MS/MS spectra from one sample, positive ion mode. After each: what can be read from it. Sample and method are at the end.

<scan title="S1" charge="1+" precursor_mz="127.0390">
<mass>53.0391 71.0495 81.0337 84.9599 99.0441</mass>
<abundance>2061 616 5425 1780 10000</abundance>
<ann>"C4H5+ loss of C2H2O3" "C4H7O+ loss of C2O2" "C5H5O+ loss of CH2O2" "" "C5H7O2+ loss of CO"</ann>
</scan>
Ion formula C6H7O3+; adduct and structure open. Confidence 1.00. tR 265 s.

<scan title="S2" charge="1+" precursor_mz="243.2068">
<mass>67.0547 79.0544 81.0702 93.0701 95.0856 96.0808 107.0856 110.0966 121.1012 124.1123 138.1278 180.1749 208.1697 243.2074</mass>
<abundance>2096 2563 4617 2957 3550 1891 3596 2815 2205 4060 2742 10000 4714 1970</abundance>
<ann>"C5H7+" "C6H7+" "C6H9+" "C7H9+" "C7H11+" "C6H10N+" "C8H11+" "C7H12N+" "C9H13+" "C8H14N+" "C9H16N+" "C12H22N+ loss of CH5NO2" "C13H22NO+ loss of H2O + NH3" "C13H27N2O2+ precursor"</ann>
</scan>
Ion C13H27N2O2+, likely [M+NH4]+ of C13H23NO2; structure open. Confidence 0.73. tR 270 s.
Structure candidates for C13H23NO2 [M+NH4]+, most likely first: 12-cyanododecanoic acid, N#CCCCCCCCCCCCC(=O)O (32%) | other (68%)

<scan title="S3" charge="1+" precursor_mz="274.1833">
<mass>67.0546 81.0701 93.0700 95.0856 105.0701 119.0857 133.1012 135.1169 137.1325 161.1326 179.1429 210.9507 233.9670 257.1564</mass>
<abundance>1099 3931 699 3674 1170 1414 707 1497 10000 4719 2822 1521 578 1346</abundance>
<ann>"C5H7+" "C6H9+" "C7H9+" "C7H11+" "C8H9+" "C9H11+" "C10H13+" "C10H15+" "C10H17+" "C12H17+" "C12H19O+ loss of C2H9NOS" "" "" "C14H25O2S+ loss of NH3"</ann>
</scan>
Ion formula C14H28NO2S+; adduct and structure open. Confidence 0.96. tR 272 s.

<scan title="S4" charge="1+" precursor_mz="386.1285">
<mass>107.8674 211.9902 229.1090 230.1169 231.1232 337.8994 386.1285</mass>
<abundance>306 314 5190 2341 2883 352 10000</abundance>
<ann>"" "" "C12H13N4O+" "C14H16NO2+" "C12H15N4O+" "" "C18H20N5O3S+ precursor"</ann>
</scan>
Ion C18H20N5O3S+, likely [M+H]+ of C18H19N5O3S; structure open. Confidence 0.97. tR 272 s.
Structure candidates for C18H19N5O3S [M+H]+, most likely first: Nc1ccc(S(=O)(=O)Nc2nc3ccccc3nc2N2CCOCC2)cc1 (11%) | other (89%)

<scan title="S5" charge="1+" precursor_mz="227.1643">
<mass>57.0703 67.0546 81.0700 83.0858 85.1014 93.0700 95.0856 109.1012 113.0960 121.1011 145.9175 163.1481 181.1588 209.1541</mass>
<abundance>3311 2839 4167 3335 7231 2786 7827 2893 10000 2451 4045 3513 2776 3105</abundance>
<ann>"C4H9+" "C5H7+" "C6H9+" "C6H11+" "C6H13+" "C7H9+" "C7H11+" "C8H13+" "C7H13O+" "C9H13+" "" "C12H19+ loss of CH2O2 + H2O" "C12H21O+ loss of CH2O2" "C13H21O2+ loss of H2O"</ann>
</scan>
Ion formula C13H23O3+; adduct and structure open. Confidence 1.00. tR 272 s.

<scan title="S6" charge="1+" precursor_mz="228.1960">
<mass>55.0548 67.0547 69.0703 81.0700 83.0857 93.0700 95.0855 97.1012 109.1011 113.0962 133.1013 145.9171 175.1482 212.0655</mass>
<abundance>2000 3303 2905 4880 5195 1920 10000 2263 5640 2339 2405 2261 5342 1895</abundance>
<ann>"C4H7+" "C5H7+" "C5H9+" "C6H9+" "C6H11+" "C7H9+" "C7H11+" "C7H13+" "C8H13+" "C7H13O+" "C10H13+ loss of C3H13NO2" "" "C13H19+ loss of 2 H2O + NH3" ""</ann>
</scan>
Ion formula C13H26NO2+; adduct and structure open. Confidence 1.00. tR 273 s.

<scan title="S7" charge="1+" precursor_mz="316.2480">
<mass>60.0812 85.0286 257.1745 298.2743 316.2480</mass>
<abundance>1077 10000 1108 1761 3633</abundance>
<ann>"C3H10N+" "C4H5O2+" "C14H25O4+ loss of C3H9N" "" "C17H34NO4+ precursor"</ann>
</scan>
[M+H]+ of CAR 10:0, C17H33NO4; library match, given at the level the spectrum supports. Belongs to acylcarnitine. tR 281 s.

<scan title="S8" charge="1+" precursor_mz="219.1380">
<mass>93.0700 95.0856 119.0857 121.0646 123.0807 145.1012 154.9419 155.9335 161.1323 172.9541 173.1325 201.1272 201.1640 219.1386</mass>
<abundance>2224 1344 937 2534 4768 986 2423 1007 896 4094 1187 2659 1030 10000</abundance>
<ann>"C7H9+" "C7H11+" "C9H11+" "C8H9O+ loss of C6H10O" "C8H11O+ loss of C6H8O" "C11H13+ loss of C3H6O2" "" "" "C12H17+ loss of C2H2O2" "" "C13H17+ loss of CH2O2" "C14H17O+ loss of H2O" "" "C14H19O2+ precursor"</ann>
</scan>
Ion formula C14H19O2+; adduct and structure open. Confidence 1.00. tR 283 s.

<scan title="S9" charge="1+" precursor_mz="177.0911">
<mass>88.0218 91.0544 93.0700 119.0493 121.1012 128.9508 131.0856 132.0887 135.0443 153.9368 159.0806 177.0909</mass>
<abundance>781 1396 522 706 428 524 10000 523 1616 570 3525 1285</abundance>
<ann>"" "C7H7+ loss of C4H6O2" "C7H9+ loss of C4H4O2" "C8H7O+ loss of C3H6O" "C9H13+ loss of C2O2" "" "C10H11+ loss of CH2O2" "" "C8H7O2+ loss of C3H6" "" "C11H11O+ loss of H2O" "C11H13O2+ precursor"</ann>
</scan>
Ion formula C11H13O2+; adduct and structure open. Confidence 1.00. tR 285 s.

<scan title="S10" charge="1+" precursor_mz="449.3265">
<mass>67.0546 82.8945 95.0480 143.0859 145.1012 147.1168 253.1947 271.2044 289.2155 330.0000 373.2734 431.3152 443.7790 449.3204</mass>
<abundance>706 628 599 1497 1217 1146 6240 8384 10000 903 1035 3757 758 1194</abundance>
<ann>"C5H7+" "" "" "C11H11+" "C11H13+" "C11H15+" "" "" "C19H29O2+" "" "C24H37O3+ loss of C3H8O2" "C27H43O4+ loss of H2O" "" ""</ann>
</scan>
Ion C27H45O5+, likely [M+H]+ of C27H44O5; structure open. Class: Steroids and steroid derivatives. Confidence 0.96. tR 287 s.

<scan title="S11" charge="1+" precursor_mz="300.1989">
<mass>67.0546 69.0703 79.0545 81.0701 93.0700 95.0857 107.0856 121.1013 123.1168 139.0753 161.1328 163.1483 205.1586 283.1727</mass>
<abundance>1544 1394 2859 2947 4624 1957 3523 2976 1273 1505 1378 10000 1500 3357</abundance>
<ann>"C5H7+" "C5H9+" "C6H7+" "C6H9+" "C7H9+" "C7H11+" "C8H11+" "C9H13+" "C9H15+" "C8H11O2+" "C12H17+" "C12H19+" "C14H21O+ loss of C2H9NOS" "C16H27O2S+ loss of NH3"</ann>
</scan>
Ion formula C16H30NO2S+; adduct and structure open. Confidence 0.93. tR 292 s.

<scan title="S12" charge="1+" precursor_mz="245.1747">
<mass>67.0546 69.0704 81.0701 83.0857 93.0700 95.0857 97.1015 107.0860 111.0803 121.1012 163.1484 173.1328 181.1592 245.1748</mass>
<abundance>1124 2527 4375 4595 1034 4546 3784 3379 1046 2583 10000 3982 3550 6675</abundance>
<ann>"C5H7+" "C5H9+" "C6H9+" "C6H11+" "C7H9+" "C7H11+" "C7H13+" "C8H11+" "C7H11O+" "C9H13+" "C12H19+ loss of CH6O4" "C13H17+ loss of H8O4" "C12H21O+ loss of CH2O2 + H2O" "C13H25O4+ precursor"</ann>
</scan>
[M+H]+, C13H24O4, O=C(O)CCCCCCCCCCCC(=O)O, Brassylic acid [level 2] Branching and double-bond position are not determined by this spectrum. Compound class: Lipids and lipid-like molecules / Fatty Acyls. tR 294 s.

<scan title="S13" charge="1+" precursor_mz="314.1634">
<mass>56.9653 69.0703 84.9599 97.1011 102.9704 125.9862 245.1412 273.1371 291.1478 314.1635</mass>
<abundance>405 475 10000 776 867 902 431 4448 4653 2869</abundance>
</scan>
No confident match or formula. tR 294 s.

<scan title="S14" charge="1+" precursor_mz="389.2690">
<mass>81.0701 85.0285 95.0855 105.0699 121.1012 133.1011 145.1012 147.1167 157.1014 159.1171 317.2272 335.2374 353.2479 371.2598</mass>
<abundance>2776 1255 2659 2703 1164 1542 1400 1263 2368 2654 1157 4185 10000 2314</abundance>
<ann>"C6H9+" "C4H5O2+" "C7H11+" "C8H9+" "C9H13+" "C10H13+" "C11H13+" "C11H15+" "C12H13+" "C12H15+" "C24H29+ loss of H8O4" "C24H31O+ loss of 3 H2O" "C24H33O2+ loss of 2 H2O" ""</ann>
</scan>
Ion formula C24H37O4+; adduct and structure open. Class: Steroids and steroid derivatives. Confidence 1.00. tR 294 s.
Structure candidates, most likely first: CC(CCC(=O)O)C1CCC2C3C(=O)C(O)C4CC(O)CCC4(C)C3CCC12C as [M+H-H2O]+ (30%) | 9(11),(5beta)-Cholenic acid-3alpha-ol-12-one, CC(CCC(=O)O)C1CCC2C3CCC4CC(O)CCC4(C)C3=CC(=O)C12C as [M+H]+ (7%) | 3beta-Hydroxy-11-oxo-5beta-chol-8-en-24-oic Acid, CC(CCC(=O)O)C1CCC2C3=C(C(=O)CC21C)C1(C)CCC(O)CC1CC3 as [M+H]+ (5%) | 3,6-Diketocholanic acid, CC(CCC(=O)O)C1CCC2C3CC(=O)C4CC(=O)CCC4(C)C3CCC12C as [M+H]+ (4%) | other (54%)

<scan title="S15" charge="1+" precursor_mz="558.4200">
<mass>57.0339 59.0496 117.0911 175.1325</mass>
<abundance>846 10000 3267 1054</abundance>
<ann>"C3H5O+" "C3H7O+" "C6H13O2+" "C9H19O3+"</ann>
</scan>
[M+NH4]+ of C27H56O10: PPG (9), CC(O)COC(C)COC(C)COC(C)COC(C)COC(C)COC(C)COC(C)COC(C)CO. Class: Organooxygen compounds. Confidence 0.97. tR 298 s.
Structure candidates for C27H56O10 [M+NH4]+, most likely first: PPG (9), CC(O)COC(C)COC(C)COC(C)COC(C)COC(C)COC(C)COC(C)COC(C)CO (97%) | other (3%)

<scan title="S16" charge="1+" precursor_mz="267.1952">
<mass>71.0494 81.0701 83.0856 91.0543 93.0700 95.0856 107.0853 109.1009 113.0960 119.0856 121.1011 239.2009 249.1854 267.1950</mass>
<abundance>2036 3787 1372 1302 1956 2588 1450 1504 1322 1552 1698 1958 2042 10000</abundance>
<ann>"C4H7O+" "C6H9+" "C6H11+" "C7H7+" "C7H9+" "C7H11+" "C8H11+" "C8H13+" "C7H13O+" "C9H11+" "C9H13+" "C15H27O2+ loss of CO" "C16H25O2+ loss of H2O" "C16H27O3+ precursor"</ann>
</scan>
Ion formula C16H27O3+; adduct and structure open. Confidence 0.99. tR 301 s.

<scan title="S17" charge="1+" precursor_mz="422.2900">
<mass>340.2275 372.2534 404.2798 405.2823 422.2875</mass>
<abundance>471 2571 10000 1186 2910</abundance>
<ann>"C22H30NO2+ loss of C2H10O3" "C23H34NO3+ loss of CH6O2" "C24H38NO4+ loss of H2O" "" "C24H40NO5+ precursor"</ann>
</scan>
Ion C24H40NO5+, likely [M+H]+ of C24H39NO5; structure open. Class: Prenol lipids. Confidence 0.99. tR 303 s.

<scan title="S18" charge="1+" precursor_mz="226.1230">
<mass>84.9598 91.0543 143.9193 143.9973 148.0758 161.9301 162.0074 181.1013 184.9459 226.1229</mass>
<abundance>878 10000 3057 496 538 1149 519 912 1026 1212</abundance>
<ann>"" "C7H7+" "" "" "C9H10NO+ loss of C6H6" "" "" "C14H13+ loss of CH3NO" "" "C15H16NO+ precursor"</ann>
</scan>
Ion formula C15H16NO+; adduct and structure open. Confidence 1.00. tR 303 s.

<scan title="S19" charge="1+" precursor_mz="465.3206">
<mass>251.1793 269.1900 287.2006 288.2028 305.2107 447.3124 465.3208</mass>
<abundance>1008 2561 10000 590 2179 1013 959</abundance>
<ann>"C19H23+" "" "C19H27O2+" "" "C19H29O3+" "C27H43O5+ loss of H2O" "C27H45O6+ precursor"</ann>
</scan>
Ion formula C27H45O6+; adduct and structure open. Class: Steroids and steroid derivatives. Confidence 1.00. tR 307 s.

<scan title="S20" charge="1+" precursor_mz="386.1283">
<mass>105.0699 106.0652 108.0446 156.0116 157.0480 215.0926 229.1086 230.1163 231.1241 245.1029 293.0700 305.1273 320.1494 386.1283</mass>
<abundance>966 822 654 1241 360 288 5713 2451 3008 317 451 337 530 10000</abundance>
<ann>"" "C7H8N+" "C6H6NO+" "C6H6NO2S+" "" "C11H11N4O+" "C12H13N4O+" "C12H14N4O+•" "C12H15N4O+" "" "C12H13N4O3S+ loss of C6H7N" "" "" "C18H20N5O3S+ precursor"</ann>
</scan>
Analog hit: Sulfapyrazole | Cc1cc(NS(=O)(=O)c2ccc(N)cc2)n(-c2ccccc2)n1 | [M+H]+ | delta +57.0215 | +C2H3NO. Likely C18H19N5O3S, observed as [M+H]+. The link is tentative. tR 309 s.

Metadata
Organism or sample type: Mus musculus
Acquired on: Q Exactive
Preparation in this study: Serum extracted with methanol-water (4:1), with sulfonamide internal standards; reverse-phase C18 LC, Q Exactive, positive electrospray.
Health: healthy
Material: serum
Strain: C57BL/6N
Extract: methanol-water (4:1)
Treatment: control (no sleep deprivation)
Method: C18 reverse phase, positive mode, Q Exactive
Title: ONR Primary - plasma
Keywords: sleep, GNPS, plasma, metabolomics
